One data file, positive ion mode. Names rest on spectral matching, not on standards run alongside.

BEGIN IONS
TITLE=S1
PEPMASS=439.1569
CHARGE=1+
70.0648 12 C4H8N+
84.0441 35 C4H6NO+
84.0805 5 C5H10N+
110.0710 7
124.0389 4 C6H6NO2+
126.0547 100 C6H8NO2+
129.1019 4 C6H13N2O+
138.0548 28 C7H8NO2+
168.0656 5 C8H10NO3+
200.0554 7 C8H10NO5+
204.0867 10 C8H14NO5+
218.0662 27 C8H12NO6+
END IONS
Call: C16H27N2O12+; most likely C16H26N2O12 as [M+H]+. No structure assigned. Observed at 52 s.

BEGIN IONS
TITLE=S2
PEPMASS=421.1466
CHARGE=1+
70.0648 92 C4H8N+
72.0804 27 C4H10N+
74.0596 15 C3H8NO+
84.0440 39 C4H6NO+
84.0804 16 C5H10N+
86.0960 8 C5H12N+
87.0787 9
100.0865 10
101.0705 8 C4H9N2O+
110.0708 21
112.0865 10
115.0862 15 C5H11N2O+
116.0701 11 C5H10NO2+
122.0708 9
126.0545 78 C6H8NO2+
127.0859 7 C6H11N2O+
129.1018 18 C6H13N2O+
130.0494 7 C5H8NO3+
136.0388 8 C7H6NO2+
138.0545 100 C7H8NO2+
155.0809 7 C7H11N2O2+
158.0919 37
166.0521 6
168.0649 14 C8H10NO3+
173.1280 41 C8H17N2O2+
175.1185 39
177.0325 14
200.0551 10 C8H10NO5+
200.1500 10
218.0658 17 C8H12NO6+
229.1292 8
246.1558 8
263.1051 9
286.1506 10
330.1640 8
357.1874 74
END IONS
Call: The ion is C16H25N2O11+. This ion alone may not settle the call. Observed at 52 s.

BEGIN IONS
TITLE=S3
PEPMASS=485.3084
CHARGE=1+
70.0650 17 C4H8N+
84.0807 11 C5H10N+
86.0963 46 C5H12N+
129.1022 14 C6H13N2O+
130.0862 4 C6H12NO2+
131.1179 13 C6H15N2O+
147.1128 13 C6H15N2O2+
225.1239 7 C11H17N2O3+
226.1556 17 C11H20N3O2+
242.1505 10 C11H20N3O3+
244.1660 100 C11H22N3O3+
485.3088 10 C22H41N6O6+ (precursor)
END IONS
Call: C22H41N6O6+; most likely C22H40N6O6 as [M+H]+. No structure assigned. Observed at 53 s.
Chance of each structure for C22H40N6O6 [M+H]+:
- CCC(C)C(N)C(=O)NC(CCC(N)=O)C(=O)N1CCCC1C(=O)NC(CCCCN)C(=O)O (in silico), p=0.17
- CC(C)CC(N)C(=O)NC(CCC(N)=O)C(=O)N1CCCC1C(=O)NC(CCCCN)C(=O)O (in silico), p=0.03
- other, p=0.80

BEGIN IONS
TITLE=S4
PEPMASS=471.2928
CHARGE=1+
70.0651 20 C4H8N+
84.0807 5 C5H10N+
129.1023 16 C6H13N2O+
130.0500 6 C5H8NO3+
147.0766 20 C5H11N2O3+
227.1035 6
244.1301 100 C10H18N3O4+
END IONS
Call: The ion is C21H39N6O6+. Likely class: Carboxylic acids and derivatives. Observed at 53 s.

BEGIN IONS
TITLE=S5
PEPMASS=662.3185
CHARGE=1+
84.0805 13 C5H10N+
129.1019 18 C6H13N2O+
130.0858 6 C6H12NO2+
147.1127 15 C6H15N2O2+
173.0922 8 C7H13N2O3+
183.0766 7 C8H11N2O3+
191.0854 5
201.0870 7 C8H13N2O4+
226.1550 23 C11H20N3O2+
244.1657 100 C11H22N3O3+
266.1139 11
284.1248 11
315.2031 21 C14H27N4O4+
330.1122 29
348.1224 24
398.2406 4 C18H32N5O5+
419.1600 5 C16H27N4O7S+
580.3093 6 C26H42N7O8+ (loss of CH6O2S)
598.3196 26 C26H44N7O9+ (loss of CH4OS)
662.3165 46 C27H48N7O10S+ (precursor)
END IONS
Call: C27H48N7O10S+; most likely C27H47N7O10S as [M+H]+. No structure assigned. Observed at 54 s.
Chance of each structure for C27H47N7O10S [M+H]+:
- CC(NC(=O)C(N)CCC(=O)O)C(=O)NC(CCS(C)=O)C(=O)NC(C)C(=O)N1CCCC1C(=O)NC(CCCCN)C(=O)O (in silico), p=0.17
- other, p=0.83

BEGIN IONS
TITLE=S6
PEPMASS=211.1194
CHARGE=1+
54.0338 4 C3H4N+ (loss of C6H11N3O2)
59.0603 6 C2H7N2+ (loss of C7H8N2O2)
70.0650 99 C4H8N+ (loss of C5H7N3O2)
72.0443 4 C3H6NO+ (loss of C6H9N3O)
81.0446 100 C4H5N2+ (loss of C5H10N2O2)
86.0599 7 C4H8NO+ (loss of C5H7N3O)
86.0963 19 C5H12N+ (loss of C4H3N3O2)
91.0541 5 C7H7+ (loss of C2H8N4O2)
98.0600 14 C5H8NO+ (loss of C4H7N3O)
114.0550 7 C5H8NO2+ (loss of C4H7N3)
122.0713 43 C6H8N3+ (loss of C3H7NO2)
123.0792 4
124.0870 5 C6H10N3+ (loss of C3H5NO2)
138.1278 6
139.0979 31 C6H11N4+ (loss of C3H4O2)
140.0820 5 C6H10N3O+ (loss of C3H5NO)
165.1141 14 C8H13N4+ (loss of CH2O2)
211.1192 25 C9H15N4O2+ (precursor)
END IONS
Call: C9H15N4O2+; most likely C9H14N4O2 as [M+H]+. No structure assigned. Observed at 54 s.
Chance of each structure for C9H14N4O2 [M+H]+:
- Cc1ncc(CNC(=O)C(C)O)c(N)n1 (in silico), p=0.09
- Cc1ncc(CN(C=O)CCO)c(N)n1, p=0.04
- other, p=0.87

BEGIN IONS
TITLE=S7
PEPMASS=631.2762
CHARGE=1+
129.1021 7 C6H13N2O+
166.0533 26 C5H12NO3S+
199.1079 23 C9H15N2O3+
209.0925 4 C10H13N2O3+
240.1350 6 C11H18N3O3+
263.1063 100
351.1654 4
369.1765 4
374.1385 5
631.2747 13 C26H43N6O10S+ (precursor)
END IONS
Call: C26H43N6O10S+; most likely C26H42N6O10S as [M+H]+. No structure assigned. Observed at 55 s.
Chance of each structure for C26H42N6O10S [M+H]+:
- CS(=O)CCC(NC(=O)C1CCCN1C(=O)C(CCC(=O)O)NC(=O)C(CCCCN)NC(=O)C1CCC(=O)N1)C(=O)O (in silico), p=0.23
- other, p=0.77

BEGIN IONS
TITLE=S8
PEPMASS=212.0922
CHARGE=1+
53.0386 8 C4H5+ (loss of C6H9NO4)
55.9344 16
67.0542 8 C5H7+ (loss of C5H7NO4)
68.0493 8 C4H6N+ (loss of C6H8O4)
69.0335 8 C4H5O+ (loss of C6H9NO3)
70.0651 61 C4H8N+ (loss of C6H6O4)
71.0684 26
72.0443 7 C3H6NO+ (loss of C7H8O3)
80.0497 6 C5H6N+ (loss of C5H8O4)
81.0335 100 C5H5O+ (loss of C5H9NO3)
82.0651 6 C5H8N+ (loss of C5H6O4)
84.0807 5 C5H10N+ (loss of C5H4O4)
86.0964 10
87.0998 6
91.0544 6 C7H7+ (loss of C3H7NO4)
94.0651 19 C6H8N+ (loss of C4H6O4)
96.0443 9 C5H6NO+ (loss of C5H8O3)
98.0601 29 C5H8NO+ (loss of C5H6O3)
110.0602 18 C6H8NO+ (loss of C4H6O3)
112.0758 20 C6H10NO+ (loss of C4H4O3)
113.9634 6
122.0602 23 C7H8NO+ (loss of C3H6O3)
126.0917 9 C7H12NO+ (loss of C3H2O3)
131.9505 5
136.0761 5 C8H10NO+ (loss of C2H4O3)
148.0760 6 C9H10NO+ (loss of CH2O2 + H2O)
150.0552 31 C8H8NO2+ (loss of C2H6O2)
152.0709 9 C8H10NO2+ (loss of C2H4O2)
154.0867 19 C8H12NO2+ (loss of C2H2O2)
166.0868 11 C9H12NO2+ (loss of CH2O2)
170.9146 15
184.0975 24 C9H14NO3+ (loss of CO)
188.9246 10
193.9308 15
194.0819 10 C10H12NO3+ (loss of H2O)
212.0924 13 C10H14NO4+ (precursor)
END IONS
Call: The ion is C10H14NO4+. Observed at 62 s.

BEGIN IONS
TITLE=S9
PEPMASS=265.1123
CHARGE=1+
55.0540 5 C4H7+
56.0495 10 C3H6N+
67.0545 4 C5H7+ (loss of C7H10N4OS)
69.0931 5
70.0650 26 C4H8N+ (loss of C8H9N3OS)
72.0806 13 C4H10N+ (loss of C8H7N3OS)
81.0334 5 C5H5O+ (loss of C7H12N4S)
81.0446 41 C4H5N2+ (loss of C8H12N2OS)
82.0430 5
82.0482 15
84.0441 13 C4H6NO+ (loss of C8H11N3S)
84.0806 8 C5H10N+ (loss of C7H7N3OS)
86.0967 5 C5H12N+ (loss of C7H5N3OS)
98.0600 10 C5H8NO+ (loss of C7H9N3S)
100.0756 7 C5H10NO+ (loss of C7H7N3S)
110.0712 23 C5H8N3+ (loss of C7H9NOS)
122.0713 100 C6H8N3+ (loss of C6H9NOS)
123.0748 58
136.0618 14
144.0478 28 C6H10NOS+ (loss of C6H7N3)
145.0509 22 C7H5N4+ (loss of C5H12OS)
147.9909 5
149.0823 13 C7H9N4+ (loss of C5H8OS)
150.0866 11
164.0379 18
170.9142 11
188.9257 6
190.9105 6
206.0486 41
208.0634 9
236.0596 22
END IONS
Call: The ion is C12H17N4OS+. Observed at 62 s.

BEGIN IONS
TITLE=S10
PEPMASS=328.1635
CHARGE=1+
60.0444 5 C2H6NO+
69.0697 6 C5H9+
70.0651 100 C4H8N+
71.0682 9
72.0807 17 C4H10N+
74.0601 5 C3H8NO+
81.0447 9 C4H5N2+
83.0603 7 C4H7N2+
84.0443 23 C4H6NO+
84.0807 59 C5H10N+
86.0602 6 C4H8NO+
86.0963 41 C5H12N+
87.0553 5 C3H7N2O+
95.0605 5 C5H7N2+
100.0757 24 C5H10NO+
110.0713 58 C5H8N3+
111.0744 5
112.0872 8 C5H10N3+
122.0714 40 C6H8N3+
123.0685 4
123.0793 12 C6H9N3+•
124.0871 6 C6H10N3+
129.1025 20 C6H13N2O+ (loss of C10H8F3N)
130.0502 5
130.1057 5
133.0611 5
136.0757 6 C8H10NO+ (loss of C8H11F3N2)
139.0978 5
144.0479 18
152.0706 4
154.0863 11
156.0763 6
176.1180 4 C10H14N3+ (loss of C6H7F3O)
177.0790 6
178.0876 4
180.0331 14
END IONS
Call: Ion C16H21F3N3O+; neutral C16H20F3N3O, RDBE 7; structure open. Observed at 66 s.

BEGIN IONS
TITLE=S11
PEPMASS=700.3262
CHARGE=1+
84.0454 8 C4H6NO+
101.0724 7
120.0674 11
129.0674 4
174.0903 26
209.0950 4 C8H10FN6+
217.1222 36 C14H17O2+
239.1180 10 C15H15N2O+
257.1292 28
267.1139 8
285.0862 4 C15H13N2O4+
285.1251 94
310.1545 7 C18H20N3O2+
311.1413 7
327.1730 12
328.1649 12 C18H22N3O3+
338.1524 11
339.1364 15
356.1633 82
373.1905 35 C24H25N2O2+
396.1597 10
439.2032 6
456.2291 14
466.2138 9
467.1968 13
484.2245 100
END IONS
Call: Best formula C37H42FN7O6 as [M+H]+; not identified further. Observed at 67 s.

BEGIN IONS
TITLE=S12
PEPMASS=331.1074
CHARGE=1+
81.0446 13 C4H5N2+
85.0647 8 C5H9O+
122.0711 100 C6H8N3+
139.0977 43 C6H11N4+ (loss of C6H8O5S)
150.0661 4 C7H8N3O+ (loss of C5H11NO4S)
167.0927 5 C7H11N4O+ (loss of C5H8O4S)
331.1069 4 C12H19N4O5S+ (precursor)
END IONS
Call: C12H19N4O5S+; most likely C12H18N4O5S as [M+H]+. No structure assigned. Observed at 68 s.
Chance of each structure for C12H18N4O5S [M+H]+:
- CC(=C(CCO)S(=O)(=O)O)N(C=O)Cc1cnc(C)nc1N, p=0.34
- other, p=0.66

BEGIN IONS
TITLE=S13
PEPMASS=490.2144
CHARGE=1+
70.0652 45 C4H8N+
141.1024 5 C7H13N2O+
171.0767 5 C7H11N2O3+
189.0872 8 C7H13N2O4+
203.1030 100 C8H15N2O4+
217.0824 20 C8H13N2O5+
274.1404 10 C11H20N3O5+
END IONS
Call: C19H32N5O10+; most likely C19H31N5O10 as [M+H]+. No structure assigned. Observed at 68 s.

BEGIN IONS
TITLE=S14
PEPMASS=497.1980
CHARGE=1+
84.0442 10 C4H6NO+
122.0711 5
126.0548 38 C6H8NO2+
138.0549 100 C7H8NO2+
144.0654 12 C6H10NO3+
168.0655 20 C8H10NO3+
186.0762 31 C8H12NO4+
204.0868 54 C8H14NO5+ HexNAc oxonium
276.1084 6 C11H18NO7+ (piece *C1C(CO)OC(O)C(NC(C)=O)C1OC(C)C(=O)O)
END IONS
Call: [M+H]+ of (NAG)(NAM)-None (C19H32N2O13); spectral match. O(C(C)C(=O)O)C1C(NC(C)=O)C(O)OC(CO)C1OC1OC(CO)C(O)C(O)C1NC(C)=O. Observed at 69 s.

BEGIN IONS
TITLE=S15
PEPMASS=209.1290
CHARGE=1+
67.0540 6 C5H7+ (loss of C6H10N2O2)
70.0649 100 C4H8N+ (loss of C7H9NO2)
72.0805 5 C4H10N+ (loss of C7H7NO2)
84.0805 58 C5H10N+ (loss of C6H7NO2)
98.0597 6 C5H8NO+ (loss of C6H9NO)
112.0753 6 C6H10NO+ (loss of C5H7NO)
125.0706 81 C6H9N2O+ (loss of C5H8O)
154.0735 14 C7H10N2O2+•
181.1337 5 C10H17N2O+ (loss of CO)
209.1286 29 C11H17N2O2+ (precursor)
END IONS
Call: The ion is C11H17N2O2+. Observed at 71 s.

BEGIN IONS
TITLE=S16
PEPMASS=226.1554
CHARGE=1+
70.0650 81 C4H8N+ (loss of C7H12N2O2)
81.0446 10 C4H5N2+ (loss of C7H15NO2)
82.0480 5
84.0807 64 C5H10N+ (loss of C6H10N2O2)
98.0599 5 C5H8NO+ (loss of C6H12N2O)
112.0756 7 C6H10NO+ (loss of C5H10N2O)
125.0708 100 C6H9N2O+ (loss of C5H11NO)
129.1022 4 C6H13N2O+ (loss of C5H7NO)
140.1011 4
154.0736 13 C7H10N2O2+•
181.1335 11 C10H17N2O+ (loss of CH3NO)
209.1284 74 C11H17N2O2+ (loss of NH3)
226.1554 14 C11H20N3O2+ (precursor)
END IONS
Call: The ion is C11H20N3O2+. Likely class: Carboxylic acids and derivatives. Observed at 72 s.

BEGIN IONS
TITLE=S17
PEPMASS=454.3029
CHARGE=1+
70.0651 100 C4H8N+
84.0807 10 C5H10N+
86.0964 22 C5H12N+
98.0600 16 C5H8NO+
126.0550 8 C6H8NO2+
129.1023 11 C6H13N2O+
130.0864 5 C6H12NO2+
141.1023 6 C7H13N2O+
147.1129 9 C6H15N2O2+
169.0973 8 C8H13N2O2+
183.1494 41 C10H19N2O+
189.0871 6 C7H13N2O4+
211.1443 31 C11H19N2O2+
226.1553 10 C11H20N3O2+
244.1658 47 C11H22N3O3+
254.1608 5 C11H20N5O2+
286.1401 8 C12H20N3O5+ (loss of C10H20N2)
341.2184 54 C16H29N4O4+ (loss of C6H11NO)
454.3022 14 C22H40N5O5+ (precursor)
END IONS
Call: C22H40N5O5+; most likely C22H39N5O5 as [M+H]+. No structure assigned. Observed at 72 s.
Chance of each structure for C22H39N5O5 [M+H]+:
- CCC(C)C(N)C(=O)N1CCCC1C(=O)N1CCCC1C(=O)NC(CCCCN)C(=O)O (in silico), p=0.20
- other, p=0.80

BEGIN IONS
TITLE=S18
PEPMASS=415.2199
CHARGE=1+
70.0650 100 C4H8N+
84.0442 7 C4H6NO+
84.0807 42 C5H10N+
86.0964 7 C5H12N+
98.0964 9 C6H12N+
110.0712 10 C5H8N3+
113.1072 7 C6H13N2+
122.0713 30 C6H8N3+
129.1024 12 C6H13N2O+
130.0864 4 C6H12NO2+
139.0979 4 C6H11N4+
141.1024 10 C7H13N2O+
142.0865 5 C7H12NO2+
144.0478 9
229.1187 8 C10H17N2O4+ (loss of C8H14N2O3)
244.1664 8 C11H22N3O3+ (loss of C7H9NO4)
256.1666 43 C12H22N3O3+ (loss of C6H9NO4)
265.1129 7
283.1239 7 C8H19N4O7+ (loss of C10H12)
326.1721 20 C15H24N3O5+ (loss of C3H7NO2)
397.2103 28
415.2210 7 C18H31N4O7+ (precursor)
END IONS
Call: C18H31N4O7+; most likely C18H30N4O7 as [M+H]+. No structure assigned. Observed at 73 s.

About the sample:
Species: Escherichia coli
Acquired on: Orbitrap ID-X
Preparation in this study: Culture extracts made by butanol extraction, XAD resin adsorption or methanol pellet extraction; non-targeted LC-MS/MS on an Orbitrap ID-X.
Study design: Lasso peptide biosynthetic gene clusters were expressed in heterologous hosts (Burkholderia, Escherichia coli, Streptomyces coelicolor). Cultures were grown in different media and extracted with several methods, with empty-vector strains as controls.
This injection: method: Orbitrap ID-X LC-MS/MS; extract: XAD resin
Dataset: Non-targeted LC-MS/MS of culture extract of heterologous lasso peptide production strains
